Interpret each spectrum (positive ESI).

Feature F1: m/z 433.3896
strong (>30%): 85.101 [C6H13+]
medium (5-30%): 83.086 [C6H11+] 89.060 97.101 [C7H13+] 99.117 [C7H15+] 111.117 [C8H15+] 117.091 [C6H13O2+] 119.085 [C9H11+] 127.148 [C9H19+] 392.306
Interpretation: Ion C25H53O5+, likely [M+H]+ of C25H52O5; structure open. Class: Organooxygen compounds. Elutes at 6.1 min.
Possible structures for C25H52O5 [M+H]+ (probability): CCCCCCCCCCCCCOCC(C)OCC(C)OCC(C)OCC(C)O (in silico), p=0.19; not listed, p=0.81

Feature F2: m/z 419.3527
strong (>30%): 107.049 [C7H7O+]
medium (5-30%): 149.060 [C9H9O2+]
Interpretation: Ion formula C27H47O3+; adduct and structure open. Elutes at 6.8 min.

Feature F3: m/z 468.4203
strong (>30%): 81.070 [C6H9+] 84.081 [C5H10N+] 95.086 [C7H11+] 109.101 [C8H13+] 152.143 [C10H18N+] 468.419 [C32H54NO+ (precursor)]
medium (5-30%): 107.086 [C8H11+] 121.101 [C9H13+] 220.206 [C15H26N+] 410.378 [C29H48N+ loss of C3H6O]
Interpretation: Ion C32H54NO+, likely [M+H]+ of C32H53NO; structure open. Class: Prenol lipids. Elutes at 6.7 min.

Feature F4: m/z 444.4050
strong (>30%): 203.128 [C10H19O4+]
medium (5-30%): 121.101 [C9H13+] 139.112 [C9H15O+] 185.117 [C10H17O3+]
weak (<5%): 81.070 [C6H9+]
Interpretation: Ion formula C26H54NO4+; adduct and structure open. Elutes at 6.5 min.

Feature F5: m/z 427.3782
strong (>30%): 139.112 [C9H15O+] 203.128 [C10H19O4+]
medium (5-30%): 81.070 [C6H9+] 121.101 [C9H13+] 185.117 [C10H17O3+]
Interpretation: Ion C26H51O4+, likely [M+H]+ of C26H50O4; structure open. Elutes at 6.5 min.
Possible structures for C26H50O4 [M+H]+ (probability): bis (2ethylhexyl) sebacate, CCCCC(CC)COC(=O)CCCCCCCCC(=O)OCC(CC)CCCC, p=0.23; Dioctyl sebacate, CCCCCCCCOC(=O)CCCCCCCCC(=O)OCCCCCCCC, p=0.09; 10-O-(2-ethylhexyl) 1-O-octyl decanedioate, CCCCCCCCOC(=O)CCCCCCCCC(=O)OCC(CC)CCCC, p=0.05; bis(6-methylheptyl) decanedioate, CC(C)CCCCCOC(=O)CCCCCCCCC(=O)OCCCCCC(C)C, p=0.04; not listed, p=0.59

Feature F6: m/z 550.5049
strong (>30%): 85.101 [C6H13+] 117.091 [C6H13O2+]
medium (5-30%): 83.086 [C6H11+] 89.060 97.101 [C7H13+] 99.117 [C7H15+] 111.117 [C8H15+] 283.300 [C19H39O+] 341.342 447.346
Interpretation: Ion C31H68NO6+, likely [M+NH4]+ of C31H64O6; structure open. Elutes at 6.9 min.
Possible structures for C31H64O6 [M+NH4]+ (probability): CCCCCCCCCCCCCCCCOCC(C)OCC(C)OCC(C)OCC(C)OCC(C)O (in silico), p=0.19; not listed, p=0.81

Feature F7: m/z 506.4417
strong (>30%): 89.060 133.086
medium (5-30%): 81.070 [C6H9+] 83.086 [C6H11+] 95.086 [C7H11+] 97.101 [C7H13+] 111.117 [C8H15+] 177.112 239.149 [C10H23O6+] 489.415 [C28H57O6+ loss of NH3]
Interpretation: Ion C28H60NO6+, likely [M+NH4]+ of C28H56O6; structure open. Class: Organooxygen compounds. Elutes at 6.0 min.
Possible structures for C28H56O6 [M+NH4]+ (probability): CCCCCCCCC=CCCCCCCCCOCCOCCOCCOCCOCCO, p=0.49; not listed, p=0.51

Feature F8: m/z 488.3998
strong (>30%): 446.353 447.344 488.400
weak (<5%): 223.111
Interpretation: Unknown. Elutes at 6.6 min.

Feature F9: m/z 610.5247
strong (>30%): 85.101 [C6H13+] 117.091 [C6H13O2+]
medium (5-30%): 89.060 97.101 [C7H13+] 99.117 [C7H15+] 113.133 [C8H17+] 255.269 [C17H35O+] 285.279 [C18H37O2+] 313.310 [C20H41O2+] 447.348
Interpretation: Ion C33H72NO8+, likely [M+NH4]+ of C33H68O8; structure open. Class: Organooxygen compounds. Elutes at 6.3 min.
Possible structures for C33H68O8 [M+NH4]+ (probability): CCCCCCCCCCCCOCC(C)OCC(C)OCC(C)OCC(C)OCC(C)OCC(C)OCC(C)O (in silico), p=0.20; not listed, p=0.80

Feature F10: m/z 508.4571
strong (>30%): 85.101 [C6H13+] 117.091 [C6H13O2+]
medium (5-30%): 97.101 [C7H13+] 99.117 [C7H15+] 113.133 [C8H17+] 183.211 [C13H27+] 241.253 [C16H33O+] 299.294 447.347 491.431 [C28H59O6+ loss of NH3]
Interpretation: Ion C28H62NO6+, likely [M+NH4]+ of C28H58O6; structure open. Class: Organooxygen compounds. Elutes at 6.2 min.
Possible structures for C28H58O6 [M+NH4]+ (probability): CCCCCCCCCCCCCOCC(C)OCC(C)OCC(C)OCC(C)OCC(C)O (in silico), p=0.17; not listed, p=0.83

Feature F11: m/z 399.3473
strong (>30%): 101.060 [C5H9O2+] 111.044 [C6H7O2+] 129.055 [C6H9O3+] 147.065 [C6H11O4+]
medium (5-30%): 83.049 [C5H7O+] 85.101 [C6H13+] 255.195 [C15H27O3+] 273.206 [C15H29O4+]
weak (<5%): 358.323
Interpretation: Ion C24H47O4+, likely [M+H]+ of C24H46O4; structure open. Class: Fatty Acyls. Elutes at 6.2 min.
Possible structures for C24H46O4 [M+H]+ (probability): bis(7-methyloctyl) hexanedioate, CC(C)CCCCCCOC(=O)CCCCC(=O)OCCCCCCC(C)C, p=0.20; dinonyl hexanedioate, CCCCCCCCCOC(=O)CCCCC(=O)OCCCCCCCCC, p=0.04; not listed, p=0.76

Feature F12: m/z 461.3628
strong (>30%): 85.101 [C6H13+] 149.023 [C8H5O3+]
medium (5-30%): 99.117 [C7H15+] 107.070 [C4H11O3+] 447.349 [C28H47O4+ loss of CH2]
weak (<5%): 119.086 [C9H11+] 420.336
Interpretation: Ion formula C29H49O4+; adduct and structure open. Elutes at 6.6 min.

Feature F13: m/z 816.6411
strong (>30%): 89.060 [C4H9O2+] 133.086 [C6H13O3+]
medium (5-30%): 85.101 [C6H13+] 87.044 [C4H7O2+] 97.101 [C7H13+] 117.091 [C6H13O2+] 177.112 [C8H17O4+]
weak (<5%): 83.086 [C6H11+] 111.117 [C8H15+] 816.643 [C42H90NO13+ (precursor)]
Interpretation: Ion C42H90NO13+, likely [M+NH4]+ of C42H86O13; structure open. Class: Organooxygen compounds. Elutes at 6.2 min.
Possible structures for C42H86O13 [M+NH4]+ (probability): CCCCCCCCCCCCCCCCCCOCCOCCOCCOCCOCCOCCOCCOCCOCCOCCOCCOCCO, p=0.30; not listed, p=0.70

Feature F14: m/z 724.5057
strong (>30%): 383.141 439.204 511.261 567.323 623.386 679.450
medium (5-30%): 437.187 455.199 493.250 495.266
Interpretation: No annotation. Elutes at 6.5 min.

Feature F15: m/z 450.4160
strong (>30%): 85.101 [C6H13+] 117.091 [C6H13O2+]
medium (5-30%): 97.101 [C7H13+] 99.117 [C7H15+] 113.132 [C8H17+] 183.211 [C13H27+] 241.253 [C16H33O+] 299.294 433.389 [C25H53O5+ loss of NH3] 447.347
Interpretation: Ion C25H56NO5+, likely [M+NH4]+ of C25H52O5; structure open. Class: Organooxygen compounds. Elutes at 6.1 min.
Possible structures for C25H52O5 [M+NH4]+ (probability): CCCCCCCCCCCCCOCC(C)OCC(C)OCC(C)OCC(C)O (in silico), p=0.17; CC(C)CCCCCCCCCCOCC(C)OCC(C)OCC(C)OCC(C)O (in silico), p=0.03; not listed, p=0.80

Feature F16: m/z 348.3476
strong (>30%): 89.060 107.070 [C4H11O3+] 163.133 [C8H19O3+] 331.320 [C20H43O3+ loss of NH3]
medium (5-30%): 83.086 [C6H11+] 85.101 [C6H13+] 101.096 [C6H13O+] 145.122 [C8H17O2+] 275.258 [C16H35O3+ loss of C4H11N]
weak (<5%): 257.248
Interpretation: Ion C20H46NO3+, likely [M+NH4]+ of C20H42O3; structure open. Class: Organooxygen compounds. Elutes at 6.1 min.
Possible structures for C20H42O3 [M+NH4]+ (probability): 1-[2-(2-butoxyethoxy)ethoxy]dodecane, CCCCCCCCCCCCOCCOCCOCCCC, p=0.44; not listed, p=0.56

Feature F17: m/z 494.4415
strong (>30%): 85.101 [C6H13+] 117.091 [C6H13O2+]
medium (5-30%): 89.060 97.101 [C7H13+] 99.117 [C7H15+] 113.132 [C8H17+] 227.237 [C15H31O+] 285.278 447.347 477.415 [C27H57O6+ loss of NH3]
Interpretation: Ion C27H60NO6+, likely [M+NH4]+ of C27H56O6; structure open. Class: Organooxygen compounds. Elutes at 6.1 min.
Possible structures for C27H56O6 [M+NH4]+ (probability): CCCCCCCCCCCCOCC(C)OCC(C)OCC(C)OCC(C)OCC(C)O (in silico), p=0.20; CCCCCCCCCCCCOC(C)COC(C)COC(C)COC(C)COC(C)CO, p=0.07; not listed, p=0.73

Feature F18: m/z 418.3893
strong (>30%): 89.060 133.086 151.097 [C6H15O4+]
medium (5-30%): 81.070 [C6H9+] 83.086 [C6H11+] 85.101 [C6H13+] 95.086 [C7H11+] 97.101 [C7H13+] 111.117 [C8H15+] 401.363 [C24H49O4+ loss of NH3]
Interpretation: Ion C24H52NO4+, likely [M+NH4]+ of C24H48O4; structure open. Class: Organooxygen compounds. Elutes at 6.0 min.
Possible structures for C24H48O4 [M+NH4]+ (probability): 2-[2-[2-[(Z)-octadec-9-enoxy]ethoxy]ethoxy]ethanol, CCCCCCCCC=CCCCCCCCCOCCOCCOCCO, p=0.44; not listed, p=0.56

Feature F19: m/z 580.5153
strong (>30%): 85.101 [C6H13+] 117.091 [C6H13O2+]
medium (5-30%): 83.086 [C6H11+] 97.101 [C7H13+] 99.117 [C7H15+] 113.132 [C8H17+] 197.227 [C14H29+] 255.268 [C17H35O+] 313.310 [C20H41O2+] 447.348
Interpretation: Ion C32H70NO7+, likely [M+NH4]+ of C32H66O7; structure open. Class: Organooxygen compounds. Elutes at 6.6 min.
Possible structures for C32H66O7 [M+NH4]+ (probability): CCCCCCCCCCCCCCOCC(C)OCC(C)OCC(C)OCC(C)OCC(C)OCC(C)O (in silico), p=0.19; not listed, p=0.81

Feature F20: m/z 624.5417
strong (>30%): 85.101 [C6H13+] 117.091 [C6H13O2+]
medium (5-30%): 99.117 [C7H15+] 101.096 [C6H13O+] 113.132 [C8H17+] 175.133 [C9H19O3+] 183.211 [C13H27+] 241.253 [C16H33O+] 299.294 [C19H39O2+] 447.345
Interpretation: Ion C34H74NO8+, likely [M+NH4]+ of C34H70O8; structure open. Class: Organooxygen compounds. Elutes at 6.5 min.
Possible structures for C34H70O8 [M+NH4]+ (probability): CCCCCCCCCCCCCOCC(C)OCC(C)OCC(C)OCC(C)OCC(C)OCC(C)OCC(C)O (in silico), p=0.21; not listed, p=0.79

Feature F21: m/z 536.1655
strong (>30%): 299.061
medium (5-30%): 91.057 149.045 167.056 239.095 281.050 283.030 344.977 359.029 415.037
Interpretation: Not annotated. Elutes at 6.9 min.

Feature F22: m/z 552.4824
strong (>30%): 85.101 [C6H13+] 117.091 [C6H13O2+]
medium (5-30%): 97.101 [C7H13+] 99.117 [C7H15+] 113.133 [C8H17+] 169.195 [C12H25+] 175.133 [C9H19O3+] 227.237 [C15H31O+] 285.278 [C18H37O2+] 447.348
Interpretation: Ion C30H66NO7+, likely [M+NH4]+ of C30H62O7; structure open. Class: Organooxygen compounds. Elutes at 6.2 min.
Possible structures for C30H62O7 [M+NH4]+ (probability): CCCCCCCCCCCCOCC(C)OCC(C)OCC(C)OCC(C)OCC(C)OCC(C)O, p=0.43; not listed, p=0.57

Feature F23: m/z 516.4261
strong (>30%): 127.112 [C8H15O+] 327.253 [C19H35O4+] 355.285 [C21H39O4+]
medium (5-30%): 81.070 [C6H9+] 85.101 [C6H13+] 95.086 [C7H11+] 109.101 [C8H13+] 155.143 [C10H19O+]
Interpretation: Ion C29H58NO6+, likely [M+NH4]+ of C29H54O6; structure open. Class: Glycerolipids. Elutes at 6.6 min.

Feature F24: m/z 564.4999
strong (>30%): 193.122 [C12H17O2+] 209.117 [C12H17O3+] 221.118 [C13H17O3+] 277.179 [C17H25O3+] 295.190 [C17H27O4+]
medium (5-30%): 85.029 [C4H5O2+] 133.101 [C10H13+] 175.112 [C12H15O+] 203.107 [C13H15O2+] 249.185 [C16H25O2+]
Interpretation: Ion C35H66NO4+, likely [M+NH4]+ of C35H62O4; structure open. Elutes at 6.6 min.

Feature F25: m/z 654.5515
strong (>30%): 85.101 [C6H13+] 117.091 [C6H13O2+]
medium (5-30%): 89.060 97.101 [C7H13+] 99.117 [C7H15+] 227.237 [C15H31O+] 241.253 [C16H33O+] 285.278 [C18H37O2+] 299.294 [C19H39O2+] 447.346
Interpretation: Ion C35H76NO9+, likely [M+NH4]+ of C35H72O9; structure open. Class: Organooxygen compounds. Elutes at 6.3 min.
Possible structures for C35H72O9 [M+NH4]+ (probability): CCCCCCCCCCCCCCOCC(C)OCC(C)OCC(C)OCC(C)OCC(C)OCCOCCOCCO, p=0.12; CCCCCCCCCCCCCOCC(C)OCC(C)OCC(C)OCC(C)OCC(C)OCC(C)OCCOCCO, p=0.05; not listed, p=0.83

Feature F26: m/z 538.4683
strong (>30%): 85.101 [C6H13+] 117.091 [C6H13O2+]
medium (5-30%): 89.060 97.101 [C7H13+] 99.117 [C7H15+] 111.117 [C8H15+] 113.133 [C8H17+] 227.237 [C15H31O+] 285.279 [C18H37O2+] 447.347
Interpretation: Ion C29H64NO7+, likely [M+NH4]+ of C29H60O7; structure open. Elutes at 6.1 min.

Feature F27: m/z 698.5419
strong (>30%): 89.060 [C4H9O2+] 103.039 [C4H7O3+]
medium (5-30%): 85.101 [C6H13+] 87.044 [C4H7O2+] 97.101 [C7H13+] 103.075 [C5H11O2+] 117.091 [C6H13O2+] 133.086 [C6H13O3+] 147.065 [C6H11O4+] 177.112 [C8H17O4+]
Interpretation: Ion C36H76NO11+, likely [M+NH4]+ of C36H72O11; structure open. Class: Carboxylic acids and derivatives. Elutes at 6.1 min.
Possible structures for C36H72O11 [M+NH4]+ (probability): CCCCCCCCCCCCCCCCCCOCCOCCOCCOCCOCCOCCOCCOCCOCC(=O)O, p=0.49; not listed, p=0.51

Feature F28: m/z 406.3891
strong (>30%): 85.101 [C6H13+]
medium (5-30%): 83.086 [C6H11+] 97.101 [C7H13+] 99.117 [C7H15+] 111.117 [C8H15+] 117.091 [C6H13O2+] 197.226 [C14H29+] 255.268 313.309 [C20H41O2+ loss of C3H11NO2] 389.363 [C23H49O4+ loss of NH3]
Interpretation: Ion C23H52NO4+, likely [M+NH4]+ of C23H48O4; structure open. Elutes at 6.1 min.
Possible structures for C23H48O4 [M+NH4]+ (probability): CCCCCCCCCCCCCCOCC(C)OCC(C)OCC(C)O, p=0.23; 2-[2-(2-tetradecoxypropoxy)propoxy]propan-1-ol, CCCCCCCCCCCCCCOC(C)COC(C)COC(C)CO, p=0.03; not listed, p=0.74

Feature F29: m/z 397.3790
strong (>30%): 100.076 [C5H10NO+] 337.358 [C22H45N2+ loss of C2H4O2] 338.342 [C22H44NO+ loss of C2H5NO] 369.384 [C23H49N2O+ loss of CO] 397.379 [C24H49N2O2+ (precursor)]
medium (5-30%): 310.346 [C21H44N+ loss of C3H5NO2] 352.357 [C23H46NO+ loss of CH3NO] 379.369 [C24H47N2O+ loss of H2O]
Interpretation: Ion C24H49N2O2+, likely [M+H]+ of C24H48N2O2; structure open. Class: Carboxylic acids and derivatives. Elutes at 6.0 min.

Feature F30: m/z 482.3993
strong (>30%): 81.070 [C6H9+] 482.399 [C32H52NO2+ (precursor)]
medium (5-30%): 93.070 [C7H9+] 95.086 [C7H11+] 107.086 [C8H11+] 108.081 [C7H10N+] 109.101 [C8H13+] 121.101 [C9H13+] 138.091 [C8H12NO+] 149.133 [C11H17+]
Interpretation: Ion C32H52NO2+, likely [M+H]+ of C32H51NO2; structure open. Elutes at 6.7 min.

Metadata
Species: Amycolatopsis
Instrument: Q-Exactive
Preparation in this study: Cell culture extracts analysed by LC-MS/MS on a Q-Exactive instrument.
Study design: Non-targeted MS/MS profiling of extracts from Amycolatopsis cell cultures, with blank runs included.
Method: Q-Exactive LC-MS/MS
Material: cell culture extract
Data set: Amycolatopsis Extracts
